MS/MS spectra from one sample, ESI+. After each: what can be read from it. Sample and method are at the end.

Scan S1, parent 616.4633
97.0649 18
99.0805 50 C6H11O+
101.0960 31
115.0753 143 C6H11O2+
117.0910 999 C6H13O2+
128.9727 15
135.1021 23
136.1775 14
150.9621 14
159.1376 24
175.1329 448 C9H19O3+
233.1754 144 C12H25O4+
291.2167 58 C15H31O5+
367.2691 20
536.9670 17
616.4579 24 precursor
-> [M+NH4]+ of C30H62O11: PPG (10), CC(O)COC(C)COC(C)COC(C)COC(C)COC(C)COC(C)COC(C)COC(C)COC(C)CO, or an isomer much like it. Estimated probability 0.94. Elutes at 4.5 min.
Structure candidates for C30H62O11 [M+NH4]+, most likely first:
- PPG (10), CC(O)COC(C)COC(C)COC(C)COC(C)COC(C)COC(C)COC(C)COC(C)COC(C)CO (0.48)
- CC(O)COC(C)COC(C)COC(C)COC(C)COCC(C)OCC(C)OCC(C)OCC(C)OCC(C)O (0.10)
- none of these (0.42)

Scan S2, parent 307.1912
79.0545 780 C6H7+
81.0701 672 C6H9+
83.0495 294 C5H7O+
91.0543 730 C7H7+
93.0700 759 C7H9+
95.0856 517 C7H11+
97.0649 346 C6H9O+
105.0700 646 C8H9+
107.0856 519 C8H11+
117.0699 852 C9H9+
119.0857 685 C9H11+
121.0650 256 C8H9O+
121.1012 527 C9H13+
123.0806 301
129.0699 409 C10H9+
131.0857 999 C10H11+
133.1011 655 C10H13+
143.0854 455 C11H11+
145.1013 557 C11H13+
147.1171 327 C11H15+
157.1012 441 C12H13+
159.1171 732 C12H15+
161.1328 264 C12H17+
169.1016 520
171.1172 584 C13H15+
173.1324 287 C13H17+
183.1165 285
211.1487 344 C16H19+ (C2H8O4 lost)
-> Tentative composition C18H27O4+. Estimated probability 0.52. Elutes at 4.5 min.

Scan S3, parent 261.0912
91.0544 21 C7H7+
93.0696 11
103.0543 8
105.0336 25 C7H5O+
105.0700 11
107.0855 9
115.0544 8
117.0702 22
123.0802 11
129.0702 16 C10H9+
131.0493 15 C9H7O+
131.0852 14
133.0284 82 C8H5O2+
143.0856 15
145.0647 10 C10H9O+
155.0856 10
201.1274 9
202.0775 18
203.0863 9
205.1016 33 C16H13+ (C2O2 lost)
215.0857 239 C17H11+ (CH2O2 lost)
217.1016 44 C17H13+ (CO2 lost)
219.0807 24 C16H11O+ (C2H2O lost)
233.0962 135 C17H13O+ (CO lost)
243.0804 231 C18H11O+ (H2O lost)
243.1359 20
244.0884 49 C18H12O+•
261.0911 999 precursor
-> Tentative composition C18H13O2+. Estimated probability 0.63. Elutes at 4.5 min.

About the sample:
Species: Marinobacter
Acquired on: Q Exactive
Preparation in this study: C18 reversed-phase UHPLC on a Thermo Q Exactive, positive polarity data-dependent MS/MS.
Run details: treatment: iron 3 mM
Study: Bacterial inhibitory zone exp 20190118
